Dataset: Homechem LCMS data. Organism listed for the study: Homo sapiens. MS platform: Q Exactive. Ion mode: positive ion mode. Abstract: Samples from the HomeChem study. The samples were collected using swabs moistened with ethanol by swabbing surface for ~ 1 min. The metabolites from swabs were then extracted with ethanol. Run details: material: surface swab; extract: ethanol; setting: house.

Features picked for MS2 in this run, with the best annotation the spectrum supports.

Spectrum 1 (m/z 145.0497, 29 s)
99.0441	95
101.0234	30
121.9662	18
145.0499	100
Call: Ion formula C6H9O4+; adduct and structure open. Estimated probability 1.00.
Peak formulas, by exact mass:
  99.0441 C5H7O2+
  101.0234 C4H5O3+
  145.0499 precursor

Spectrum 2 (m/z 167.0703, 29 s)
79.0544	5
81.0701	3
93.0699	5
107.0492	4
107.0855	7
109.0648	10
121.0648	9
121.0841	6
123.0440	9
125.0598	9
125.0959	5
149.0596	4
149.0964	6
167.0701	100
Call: Ion formula C9H11O3+; adduct and structure open. Estimated probability 1.00.
Peak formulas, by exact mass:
  79.0544 C6H7+
  81.0701 C6H9+
  93.0699 C7H9+
  107.0492 C7H7O+
  109.0648 C7H9O+
  121.0648 C8H9O+
  123.0440 C7H7O2+
  125.0598 C7H9O2+
  149.0596 C9H9O2+
  167.0701 precursor

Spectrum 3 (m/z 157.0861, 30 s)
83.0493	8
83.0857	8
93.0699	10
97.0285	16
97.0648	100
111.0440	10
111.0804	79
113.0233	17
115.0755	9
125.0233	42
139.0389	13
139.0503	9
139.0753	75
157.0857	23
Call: Ion formula C8H13O3+; adduct and structure open. Estimated probability 1.00.
Peak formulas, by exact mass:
  83.0493 C5H7O+
  83.0857 C6H11+
  93.0699 C7H9+
  97.0285 C5H5O2+
  97.0648 C6H9O+
  111.0440 C6H7O2+
  111.0804 C7H11O+
  113.0233 C5H5O3+
  115.0755 C6H11O2+
  139.0753 C8H11O2+
  157.0857 precursor

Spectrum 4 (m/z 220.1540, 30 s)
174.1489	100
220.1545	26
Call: C10H22NO4+; most likely C10H21NO4 as [M+H]+. No structure assigned. Likely class: Carboxylic acids and derivatives. Estimated probability 1.00.
Chance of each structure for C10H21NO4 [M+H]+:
  CC(C)CC(C(=O)O)N(CCO)CCO (in silico) (0.14)
  CCC(C)C(C(=O)O)N(CCO)CCO (in silico) (0.05)
  something else (0.81)
Peak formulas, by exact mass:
  174.1489 C9H20NO2+
  220.1545 precursor

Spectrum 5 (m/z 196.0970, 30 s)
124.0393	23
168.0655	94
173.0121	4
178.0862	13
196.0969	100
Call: Ion formula C10H14NO3+; adduct and structure open. Estimated probability 1.00.
Peak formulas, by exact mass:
  124.0393 C6H6NO2+
  168.0655 C8H10NO3+
  178.0862 C10H12NO2+
  196.0969 precursor

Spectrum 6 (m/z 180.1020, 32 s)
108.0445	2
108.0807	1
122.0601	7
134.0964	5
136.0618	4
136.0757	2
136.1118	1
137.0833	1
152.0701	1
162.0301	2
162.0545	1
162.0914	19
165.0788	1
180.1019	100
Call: Ion formula C10H14NO2+; adduct and structure open. Estimated probability 1.00.
Peak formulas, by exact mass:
  108.0445 C6H6NO+
  108.0807 C7H10N+
  122.0601 C7H8NO+
  134.0964 C9H12N+
  136.0757 C8H10NO+
  136.1118 C9H14N+
  152.0701 C8H10NO2+
  162.0914 C10H12NO+
  180.1019 precursor

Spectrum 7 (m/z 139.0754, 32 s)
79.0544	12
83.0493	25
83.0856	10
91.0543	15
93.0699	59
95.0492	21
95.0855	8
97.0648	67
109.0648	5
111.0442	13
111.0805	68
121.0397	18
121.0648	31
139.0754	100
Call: Ion formula C8H11O2+; adduct and structure open. Estimated probability 1.00.
Peak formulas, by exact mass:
  79.0544 C6H7+
  83.0493 C5H7O+
  83.0856 C6H11+
  91.0543 C7H7+
  93.0699 C7H9+
  95.0492 C6H7O+
  95.0855 C7H11+
  97.0648 C6H9O+
  109.0648 C7H9O+
  111.0442 C6H7O2+
  111.0805 C7H11O+
  121.0648 C8H9O+
  139.0754 precursor

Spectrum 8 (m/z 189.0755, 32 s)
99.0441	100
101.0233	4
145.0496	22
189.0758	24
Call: Best ion formula, uncertain: C8H13O5+. Estimated probability 0.76.
Chance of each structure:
  1,4,7-trioxacycloundecane-8,11-dione, O=C1CCC(=O)OCCOCCO1 as [M+H]+ (0.30)
  bis(2-hydroxyethyl) butanedioate, O=C(CCC(=O)OCCO)OCCO as [M+H-H2O]+ (0.09)
  something else (0.61)
Peak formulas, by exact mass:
  99.0441 C5H7O2+
  101.0233 C4H5O3+
  145.0496 C6H9O4+
  189.0758 precursor

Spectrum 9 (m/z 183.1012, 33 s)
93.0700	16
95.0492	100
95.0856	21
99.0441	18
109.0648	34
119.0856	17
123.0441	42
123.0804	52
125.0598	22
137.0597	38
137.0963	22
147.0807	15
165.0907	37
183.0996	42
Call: Ion formula C10H15O3+; adduct and structure open. Estimated probability 0.97.
Peak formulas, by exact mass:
  93.0700 C7H9+
  95.0492 C6H7O+
  95.0856 C7H11+
  99.0441 C5H7O2+
  109.0648 C7H9O+
  119.0856 C9H11+
  123.0441 C7H7O2+
  123.0804 C8H11O+
  125.0598 C7H9O2+
  137.0597 C8H9O2+
  137.0963 C9H13O+
  147.0807 C10H11O+
  165.0907 C10H13O2+
  183.0996 precursor

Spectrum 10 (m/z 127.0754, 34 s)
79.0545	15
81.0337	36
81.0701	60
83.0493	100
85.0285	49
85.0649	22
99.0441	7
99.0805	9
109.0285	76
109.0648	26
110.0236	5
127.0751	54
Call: Ion formula C7H11O2+; adduct and structure open. Estimated probability 0.93.
Chance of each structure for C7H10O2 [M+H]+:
  5-methyl-3-oxohex-4-enal, CC(C)=CC(=O)CC=O (0.10)
  5-methylcyclohexane-1,3-dione, CC1CC(=O)CC(=O)C1 (0.05)
  something else (0.85)
Peak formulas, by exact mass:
  79.0545 C6H7+
  81.0337 C5H5O+
  81.0701 C6H9+
  83.0493 C5H7O+
  85.0285 C4H5O2+
  85.0649 C5H9O+
  99.0441 C5H7O2+
  99.0805 C6H11O+
  109.0648 C7H9O+
  127.0751 precursor

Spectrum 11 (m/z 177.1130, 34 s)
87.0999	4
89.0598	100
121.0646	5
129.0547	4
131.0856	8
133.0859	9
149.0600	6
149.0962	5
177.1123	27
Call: Ion formula C8H17O4+; adduct and structure open. Estimated probability 1.00.
Peak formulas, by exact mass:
  89.0598 C4H9O2+
  129.0547 C6H9O3+
  133.0859 C6H13O3+
  177.1123 precursor

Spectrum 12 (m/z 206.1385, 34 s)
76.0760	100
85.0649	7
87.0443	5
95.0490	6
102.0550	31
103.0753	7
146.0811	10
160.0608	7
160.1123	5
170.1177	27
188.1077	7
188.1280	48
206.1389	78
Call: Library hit: Dexpanthenol; C9H19NO4; [M+H]+; CC(C)(CO)C(O)C(=O)NCCCO. Belongs to Lipids and lipid-like molecules / Fatty Acyls.
Peak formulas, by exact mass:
  76.0760 C3H10NO+
  85.0649 C5H9O+
  95.0490 C6H7O+
  102.0550 C4H8NO2+
  103.0753 C5H11O2+
  170.1177 C9H16NO2+
  188.1280 C9H18NO3+
  206.1389 precursor

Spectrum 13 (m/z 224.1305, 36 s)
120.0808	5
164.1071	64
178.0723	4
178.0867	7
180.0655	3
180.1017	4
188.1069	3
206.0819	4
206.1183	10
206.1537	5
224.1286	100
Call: Ion formula C12H18NO3+; adduct and structure open. Estimated probability 0.91.
Peak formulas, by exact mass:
  120.0808 C8H10N+
  164.1071 C10H14NO+
  178.0867 C10H12NO2+
  180.0655 C9H10NO3+
  180.1017 C10H14NO2+
  188.1069 C12H14NO+
  206.1183 C12H16NO2+
  224.1286 precursor

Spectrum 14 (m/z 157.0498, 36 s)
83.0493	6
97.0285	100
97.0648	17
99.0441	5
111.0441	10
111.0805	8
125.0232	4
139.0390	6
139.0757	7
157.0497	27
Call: C7H9O4+; most likely C7H8O4 as [M+H]+. No structure assigned. Estimated probability 0.86.
Peak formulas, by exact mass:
  83.0493 C5H7O+
  97.0285 C5H5O2+
  99.0441 C5H7O2+
  111.0441 C6H7O2+
  125.0232 C6H5O3+
  139.0390 C7H7O3+
  157.0497 precursor

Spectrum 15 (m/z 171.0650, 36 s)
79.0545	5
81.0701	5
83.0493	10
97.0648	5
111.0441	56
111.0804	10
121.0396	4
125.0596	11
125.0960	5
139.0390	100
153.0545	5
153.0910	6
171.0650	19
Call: C8H11O4+; most likely C8H10O4 as [M+H]+. No structure assigned. Estimated probability 0.88.
Peak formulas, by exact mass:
  79.0545 C6H7+
  81.0701 C6H9+
  83.0493 C5H7O+
  97.0648 C6H9O+
  111.0441 C6H7O2+
  125.0596 C7H9O2+
  139.0390 C7H7O3+
  153.0545 C8H9O3+
  171.0650 precursor

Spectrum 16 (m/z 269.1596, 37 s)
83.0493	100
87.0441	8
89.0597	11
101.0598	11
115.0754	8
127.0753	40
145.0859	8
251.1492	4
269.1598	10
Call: Ion formula C11H25O7+; adduct and structure open. Likely class: Organooxygen compounds. Estimated probability 1.00.
Peak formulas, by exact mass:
  83.0493 C5H7O+
  87.0441 C4H7O2+
  89.0597 C4H9O2+
  101.0598 C5H9O2+
  115.0754 C6H11O2+
  127.0753 C7H11O2+
  145.0859 C7H13O3+
  251.1492 C11H23O6+
  269.1598 precursor

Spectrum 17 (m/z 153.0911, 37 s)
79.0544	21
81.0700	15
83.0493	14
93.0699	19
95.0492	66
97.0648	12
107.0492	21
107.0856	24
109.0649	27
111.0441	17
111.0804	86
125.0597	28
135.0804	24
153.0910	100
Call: Ion formula C9H13O2+; adduct and structure open. Estimated probability 1.00.
Peak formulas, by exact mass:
  79.0544 C6H7+
  81.0700 C6H9+
  83.0493 C5H7O+
  93.0699 C7H9+
  95.0492 C6H7O+
  97.0648 C6H9O+
  107.0492 C7H7O+
  107.0856 C8H11+
  109.0649 C7H9O+
  111.0441 C6H7O2+
  111.0804 C7H11O+
  125.0597 C7H9O2+
  135.0804 C9H11O+
  153.0910 precursor

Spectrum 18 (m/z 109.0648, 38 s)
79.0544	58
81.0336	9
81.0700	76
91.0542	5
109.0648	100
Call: Ion formula C7H9O+; adduct and structure open. Estimated probability 1.00.
Peak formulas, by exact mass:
  79.0544 C6H7+
  81.0336 C5H5O+
  81.0700 C6H9+
  91.0542 C7H7+
  109.0648 precursor

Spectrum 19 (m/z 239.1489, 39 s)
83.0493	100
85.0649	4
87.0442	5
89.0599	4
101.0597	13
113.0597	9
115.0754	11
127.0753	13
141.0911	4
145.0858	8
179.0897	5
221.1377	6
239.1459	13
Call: C10H23O6+; most likely C10H22O6 as [M+H]+. No structure assigned. Estimated probability 0.99.
Peak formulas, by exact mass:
  83.0493 C5H7O+
  85.0649 C5H9O+
  87.0442 C4H7O2+
  89.0599 C4H9O2+
  101.0597 C5H9O2+
  113.0597 C6H9O2+
  115.0754 C6H11O2+
  127.0753 C7H11O2+
  141.0911 C8H13O2+
  145.0858 C7H13O3+
  221.1377 C10H21O5+

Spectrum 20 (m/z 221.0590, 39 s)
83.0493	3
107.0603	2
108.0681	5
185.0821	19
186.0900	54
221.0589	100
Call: Ion formula C10H10ClN4+; adduct and structure open. Estimated probability 1.00.
Peak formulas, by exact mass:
  107.0603 C6H7N2+
  108.0681 C6H8N2+•
  185.0821 C10H9N4+
  186.0900 C10H10N4+•
  221.0589 precursor

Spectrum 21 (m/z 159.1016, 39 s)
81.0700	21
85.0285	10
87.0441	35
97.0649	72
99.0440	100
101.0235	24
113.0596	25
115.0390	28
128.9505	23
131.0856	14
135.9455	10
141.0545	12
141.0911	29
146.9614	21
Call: C8H15O3+; most likely C8H14O3 as [M+H]+. No structure assigned. Estimated probability 0.86.
Peak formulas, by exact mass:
  81.0700 C6H9+
  85.0285 C4H5O2+
  87.0441 C4H7O2+
  97.0649 C6H9O+
  99.0440 C5H7O2+
  101.0235 C4H5O3+
  113.0596 C6H9O2+
  115.0390 C5H7O3+
  141.0911 C8H13O2+

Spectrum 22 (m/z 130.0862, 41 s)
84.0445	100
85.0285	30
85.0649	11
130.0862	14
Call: Ion formula C6H12NO2+; adduct and structure open. Estimated probability 1.00.
Peak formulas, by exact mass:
  84.0445 C4H6NO+
  85.0285 C4H5O2+
  85.0649 C5H9O+
  130.0862 precursor

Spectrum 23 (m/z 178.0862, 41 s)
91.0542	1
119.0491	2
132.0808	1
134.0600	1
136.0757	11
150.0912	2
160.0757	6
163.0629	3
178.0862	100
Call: Ion formula C10H12NO2+; adduct and structure open. Estimated probability 1.00.
Peak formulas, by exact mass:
  91.0542 C7H7+
  119.0491 C8H7O+
  132.0808 C9H10N+
  134.0600 C8H8NO+
  136.0757 C8H10NO+
  150.0912 C9H12NO+
  160.0757 C10H10NO+
  163.0629 C9H9NO2+•
  178.0862 precursor

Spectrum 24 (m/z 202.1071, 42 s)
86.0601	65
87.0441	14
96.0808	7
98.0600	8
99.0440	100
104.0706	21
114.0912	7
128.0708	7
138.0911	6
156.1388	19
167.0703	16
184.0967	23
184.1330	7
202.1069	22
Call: Ion formula C9H16NO4+; adduct and structure open. Likely class: Carboxylic acids and derivatives. Estimated probability 1.00.
Peak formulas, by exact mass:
  86.0601 C4H8NO+
  87.0441 C4H7O2+
  96.0808 C6H10N+
  98.0600 C5H8NO+
  99.0440 C5H7O2+
  104.0706 C4H10NO2+
  114.0912 C6H12NO+
  128.0708 C6H10NO2+
  138.0911 C8H12NO+
  167.0703 C9H11O3+
  184.0967 C9H14NO3+
  202.1069 precursor

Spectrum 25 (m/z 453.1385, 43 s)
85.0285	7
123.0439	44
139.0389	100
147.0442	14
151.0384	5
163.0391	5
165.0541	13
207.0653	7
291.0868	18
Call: C21H25O11+; most likely C21H24O11 as [M+H]+. No structure assigned. Likely class: Flavonoids. Estimated probability 0.98.
Chance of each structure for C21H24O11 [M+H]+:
  Catechin 7-O-glucopyranoside, OCC1OC(Oc2cc(O)c3c(c2)OC(c2ccc(O)c(O)c2)C(O)C3)C(O)C(O)C1O (0.50)
  Catechin-5-O-glucoside, OCC1OC(Oc2cc(O)cc3c2CC(O)C(c2ccc(O)c(O)c2)O3)C(O)C(O)C1O (0.17)
  Catechin 4'-O-glucopyranoside, OCC1OC(Oc2ccc(C3Oc4cc(O)cc(O)c4CC3O)cc2O)C(O)C(O)C1O (0.07)
  Catechin 3'-glucoside, OCC1OC(Oc2cc(C3Oc4cc(O)cc(O)c4CC3O)ccc2O)C(O)C(O)C1O (0.05)
  something else (0.21)
Peak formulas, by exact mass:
  85.0285 C4H5O2+
  123.0439 C7H7O2+
  139.0389 C7H7O3+
  147.0442 C9H7O2+
  151.0384 C8H7O3+
  163.0391 C9H7O3+
  165.0541 C9H9O3+
  207.0653 C11H11O4+
  291.0868 C15H15O6+

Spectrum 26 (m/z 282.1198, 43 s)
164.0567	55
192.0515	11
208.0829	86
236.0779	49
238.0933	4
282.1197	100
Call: C11H16N5O4+; most likely C11H15N5O4 as [M+H]+. No structure assigned. Likely class: Imidazopyrimidines. Estimated probability 0.95.
Peak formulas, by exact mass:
  164.0567 C6H6N5O+
  192.0515 C7H6N5O2+
  208.0829 C8H10N5O2+
  236.0779 C9H10N5O3+
  238.0933 C9H12N5O3+
  282.1197 precursor

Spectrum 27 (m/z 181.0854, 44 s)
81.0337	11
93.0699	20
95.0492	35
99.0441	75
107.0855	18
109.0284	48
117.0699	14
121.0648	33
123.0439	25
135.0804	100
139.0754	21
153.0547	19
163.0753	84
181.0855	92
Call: Ion formula C10H13O3+; adduct and structure open. Estimated probability 1.00.
Peak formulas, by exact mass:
  81.0337 C5H5O+
  93.0699 C7H9+
  95.0492 C6H7O+
  99.0441 C5H7O2+
  107.0855 C8H11+
  109.0284 C6H5O2+
  117.0699 C9H9+
  121.0648 C8H9O+
  123.0439 C7H7O2+
  135.0804 C9H11O+
  139.0754 C8H11O2+
  153.0547 C8H9O3+
  163.0753 C10H11O2+
  181.0855 precursor

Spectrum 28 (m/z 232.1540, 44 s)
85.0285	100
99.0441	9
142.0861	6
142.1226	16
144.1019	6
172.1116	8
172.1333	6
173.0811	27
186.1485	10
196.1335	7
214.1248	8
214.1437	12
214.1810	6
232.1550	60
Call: Lipid: CAR 4:0 (C11H21NO4, [M+H]+). The spectrum gives chain length, not branching or attachment site.
Peak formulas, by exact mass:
  85.0285 C4H5O2+
  99.0441 C5H7O2+
  142.0861 C7H12NO2+
  142.1226 C8H16NO+
  144.1019 C7H14NO2+
  172.1333 C9H18NO2+
  173.0811 C8H13O4+
  186.1485 C10H20NO2+
  196.1335 C11H18NO2+
  214.1437 C11H20NO3+
  232.1550 precursor

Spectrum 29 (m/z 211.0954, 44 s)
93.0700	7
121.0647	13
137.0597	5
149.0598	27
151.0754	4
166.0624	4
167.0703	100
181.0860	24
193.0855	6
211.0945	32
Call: Formula C11H14O4 ([M+H]+), rings plus double bonds: 5. No structure assigned.
Peak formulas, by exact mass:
  93.0700 C7H9+
  121.0647 C8H9O+
  137.0597 C8H9O2+
  149.0598 C9H9O2+
  151.0754 C9H11O2+
  167.0703 C9H11O3+
  181.0860 C10H13O3+
  193.0855 C11H13O3+
  211.0945 precursor

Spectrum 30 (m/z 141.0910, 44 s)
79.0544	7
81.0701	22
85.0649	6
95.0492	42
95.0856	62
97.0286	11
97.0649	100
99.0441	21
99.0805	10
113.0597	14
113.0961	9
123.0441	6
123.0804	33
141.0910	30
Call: Ion formula C8H13O2+; adduct and structure open. Estimated probability 1.00.
Peak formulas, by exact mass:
  79.0544 C6H7+
  81.0701 C6H9+
  85.0649 C5H9O+
  95.0492 C6H7O+
  95.0856 C7H11+
  97.0286 C5H5O2+
  97.0649 C6H9O+
  99.0441 C5H7O2+
  99.0805 C6H11O+
  113.0597 C6H9O2+
  113.0961 C7H13O+
  123.0804 C8H11O+
  141.0910 precursor

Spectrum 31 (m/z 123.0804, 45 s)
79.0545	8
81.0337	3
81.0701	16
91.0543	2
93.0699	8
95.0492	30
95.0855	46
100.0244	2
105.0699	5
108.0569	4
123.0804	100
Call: Ion formula C8H11O+; adduct and structure open. Estimated probability 1.00.
Peak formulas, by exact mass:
  79.0545 C6H7+
  81.0337 C5H5O+
  81.0701 C6H9+
  91.0543 C7H7+
  93.0699 C7H9+
  95.0492 C6H7O+
  95.0855 C7H11+
  105.0699 C8H9+
  123.0804 precursor

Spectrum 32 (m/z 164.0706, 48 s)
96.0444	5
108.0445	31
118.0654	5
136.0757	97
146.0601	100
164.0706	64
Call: C9H10NO2+; most likely C9H9NO2 as [M+H]+. No structure assigned. Estimated probability 0.76.
Peak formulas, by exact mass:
  96.0444 C5H6NO+
  108.0445 C6H6NO+
  118.0654 C8H8N+
  136.0757 C8H10NO+
  146.0601 C9H8NO+
  164.0706 precursor

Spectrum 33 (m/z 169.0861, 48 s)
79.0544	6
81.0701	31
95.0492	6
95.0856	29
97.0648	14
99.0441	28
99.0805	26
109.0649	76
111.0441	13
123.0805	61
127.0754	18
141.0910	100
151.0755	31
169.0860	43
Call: Ion formula C9H13O3+; adduct and structure open. Estimated probability 1.00.
Peak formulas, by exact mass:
  79.0544 C6H7+
  81.0701 C6H9+
  95.0492 C6H7O+
  95.0856 C7H11+
  97.0648 C6H9O+
  99.0441 C5H7O2+
  99.0805 C6H11O+
  109.0649 C7H9O+
  111.0441 C6H7O2+
  123.0805 C8H11O+
  127.0754 C7H11O2+
  141.0910 C8H13O2+
  151.0755 C9H11O2+
  169.0860 precursor
